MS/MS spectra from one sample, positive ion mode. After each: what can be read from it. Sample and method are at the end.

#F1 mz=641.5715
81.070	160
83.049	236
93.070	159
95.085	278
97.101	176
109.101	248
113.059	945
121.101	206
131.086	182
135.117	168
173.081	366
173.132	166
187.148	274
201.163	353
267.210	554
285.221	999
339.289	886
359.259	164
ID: Ion formula probably C39H77O6+. Another ion of the same compound would help confirm this. Observed at 14.5 min. CE 30.
Peaks: 81.070: C6H9+ | 83.049: C5H7O+ | 93.070: C7H9+ | 95.085: C7H11+ | 97.101: C7H13+ | 109.101: C8H13+ | 113.059: C6H9O2+ | 121.101: C9H13+ | 131.086: C10H11+ | 135.117: C10H15+ | 173.081: C8H13O4+ | 173.132: C13H17+ | 187.148: C14H19+ | 201.163: C15H21+ | 267.210: C20H27+ | 285.221: C20H29O+ | 339.289: C21H39O3+

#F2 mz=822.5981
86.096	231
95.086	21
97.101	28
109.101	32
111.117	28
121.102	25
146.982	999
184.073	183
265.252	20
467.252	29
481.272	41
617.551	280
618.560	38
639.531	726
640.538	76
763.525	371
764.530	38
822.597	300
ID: Ion formula probably C45H86NNaO8P+. Observed at 14.5 min. CE 30.
Peaks: 86.096: C5H12N+ | 146.982: C2H5NaO4P+ | 640.538: C36H76NNaO4P+ | 763.525: C42H77NaO8P+ (C3H9N lost) | 822.597: C45H86NNaO8P+ precursor

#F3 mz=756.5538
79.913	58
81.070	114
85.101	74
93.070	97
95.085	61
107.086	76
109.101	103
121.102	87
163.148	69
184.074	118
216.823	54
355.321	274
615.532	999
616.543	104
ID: The ion is C42H79NO8P+. Class: Glycerophospholipids. Observed at 14.5 min. CE 30.
Peaks: 81.070: C6H9+ | 85.101: C6H13+ | 93.070: C7H9+ | 95.085: C7H11+ | 107.086: C8H11+ | 109.101: C8H13+ | 121.102: C9H13+ | 163.148: C12H19+ | 615.532: C40H71O4+ | 616.543: C36H75NO4P+

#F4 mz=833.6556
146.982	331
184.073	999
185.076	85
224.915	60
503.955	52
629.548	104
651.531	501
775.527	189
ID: Not annotated. Observed at 14.5 min. CE 30.

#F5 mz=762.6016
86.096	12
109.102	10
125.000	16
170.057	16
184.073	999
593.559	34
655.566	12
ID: PC 34:0, C42H84NO8P, [M+H]+; phosphatidylcholine by its class-specific fragments. Sum composition; the individual chains are not resolved. Observed at 14.5 min. CE 30.
Peaks: 184.073: C5H15NO4P+

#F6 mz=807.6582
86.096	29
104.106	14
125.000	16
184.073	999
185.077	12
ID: The ion is C44H92N2O8P+. Class: Glycerophospholipids. Observed at 14.5 min. CE 30.
Peaks: 184.073: C5H15NO4P+

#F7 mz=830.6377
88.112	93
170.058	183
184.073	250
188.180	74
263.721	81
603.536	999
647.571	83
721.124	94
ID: No annotation. Observed at 14.5 min. CE 30.

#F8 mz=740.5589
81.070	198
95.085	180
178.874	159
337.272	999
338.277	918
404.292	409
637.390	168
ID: The ion is C42H79NO7P+. Class: Glycerophospholipids. Observed at 14.5 min. CE 30.
Peaks: 81.070: C6H9+ | 95.085: C7H11+ | 337.272: C21H37O3+ | 404.292: C21H43NO4P+

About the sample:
Sample origin: Caenorhabditis elegans
Mass spectrometer: Thermo Orbitrap ID-X Tribrid
Method: positive mode lipidomics, C18
Material: whole worms (day 1 adults)
Medium: NGM plates with OP50, 51 mM NaCl
Genotype: wild type
Time: day 1 adult
Run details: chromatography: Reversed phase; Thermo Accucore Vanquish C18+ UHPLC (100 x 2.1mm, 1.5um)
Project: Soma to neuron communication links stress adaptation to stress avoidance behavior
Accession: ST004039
